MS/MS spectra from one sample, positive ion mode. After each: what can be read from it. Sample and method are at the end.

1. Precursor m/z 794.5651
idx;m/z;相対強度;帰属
1;95.091;182;
2;120.970;179;C2H2O4P+
3;164.007;162;
4;184.075;1000;
5;361.274;132;C23H37O3+
6;650.510;122;
7;651.521;128;
8;653.551;757;C43H73O4+
9;654.563;377;
10;655.560;137;
ID: The ion is C45H81NO8P+. Likely class: Glycerophospholipids. (p = 0.98). Retention 9.2 min.

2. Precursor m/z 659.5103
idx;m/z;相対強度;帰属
1;184.074;123;C5H15NO4P+
2;250.255;128;C17H32N+
3;262.252;1000;C18H32N+
4;263.256;214;
5;280.263;178;C18H34NO+
6;518.498;78;
ID: The ion is C36H72N2O6P+. Likely class: Organic phosphoric acids and derivatives. (p = 0.99). Retention 7.8 min.

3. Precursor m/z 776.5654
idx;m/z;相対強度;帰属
1;146.984;1000;C4H4O4P+
2;184.073;790;C5H15NO4P+
3;307.304;182;
4;385.275;546;
5;386.282;109;
6;528.472;162;
7;575.500;339;
8;597.489;447;
9;719.451;114;
10;721.479;219;
ID: The ion is C45H79NO7P+. (p = 0.94). Retention 8.8 min.

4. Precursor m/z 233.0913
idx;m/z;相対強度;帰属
1;114.067;104;
2;118.086;135;
3;130.066;251;C9H8N+
4;146.064;109;
5;158.060;805;C10H8NO+ loss of C2H5NO2
6;160.076;151;C10H10NO+ loss of C2H3NO2
7;161.079;75;
8;170.055;73;
9;187.087;1000;C11H11N2O+ loss of CH2O2
10;188.092;177;
ID: The ion is C12H13N2O3+. (p = 0.91). Retention 0.5 min.

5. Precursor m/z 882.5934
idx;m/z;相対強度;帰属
1;184.074;91;C5H15NO4P+
2;249.058;17;
3;297.083;43;
4;720.490;38;
5;720.542;103;
6;721.501;28;
7;721.540;35;
8;769.453;17;
9;828.554;20;C48H79NO8P+ loss of C4H6
10;882.594;1000;C52H85NO8P+ precursor
ID: Level 3: PC 44:10 | C52H84NO8P | [M+H]+. Sum composition; the individual chains are not resolved. Retention 7.9 min.

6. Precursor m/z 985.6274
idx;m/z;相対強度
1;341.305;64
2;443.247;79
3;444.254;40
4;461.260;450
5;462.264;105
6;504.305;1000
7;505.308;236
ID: The ion is C46H96N2NaO14P2+. Likely class: Glycerophospholipids. (p = 0.97). Retention 6.3 min.

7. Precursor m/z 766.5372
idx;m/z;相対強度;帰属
1;117.071;76;C9H9+
2;164.008;75;
3;184.074;292;C5H15NO4P+
4;265.254;73;C18H33O+
5;339.288;234;C21H39O3+
6;341.303;556;C21H41O3+
7;342.305;120;
8;625.519;1000;C41H69O4+
9;626.523;524;C37H73NO4P+
10;627.528;114;
ID: The ion is C43H77NO8P+. Likely class: Glycerophospholipids. (p = 0.96). Retention 7.6 min.

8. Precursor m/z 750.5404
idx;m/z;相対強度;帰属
1;131.086;142;C10H11+
2;146.984;132;C4H4O4P+
3;184.076;752;C12H10NO+
4;266.286;151;C18H36N+
5;279.267;109;C19H35O+
6;361.271;193;
7;364.251;138;C21H34NO4+
8;387.288;1000;C25H39O3+
9;388.284;244;C24H38NO3+
10;609.522;112;
ID: The ion is C43H77NO7P+. Likely class: Glycerophospholipids. (p = 0.99). Retention 8.0 min.

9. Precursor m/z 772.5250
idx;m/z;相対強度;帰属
1;120.967;166;C2H2O4P+
2;164.009;221;C2H8NNaO4P+
3;184.075;1000;
4;292.309;119;
5;385.260;149;
6;627.528;149;
7;628.523;149;
8;631.495;200;
9;729.485;246;C41H71NaO7P+ loss of C2H5N
10;772.528;123;
ID: The ion is C43H76NNaO7P+. Likely class: Glycerophospholipids. This ion alone may not settle the call. (p = 0.90). Retention 7.9 min.

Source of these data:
Source given for the study: animalia
Mass spectrometer: maXis
Preparation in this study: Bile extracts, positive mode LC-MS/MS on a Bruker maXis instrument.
Method: positive mode LC-MS/MS, maXis
Material: bile
Study: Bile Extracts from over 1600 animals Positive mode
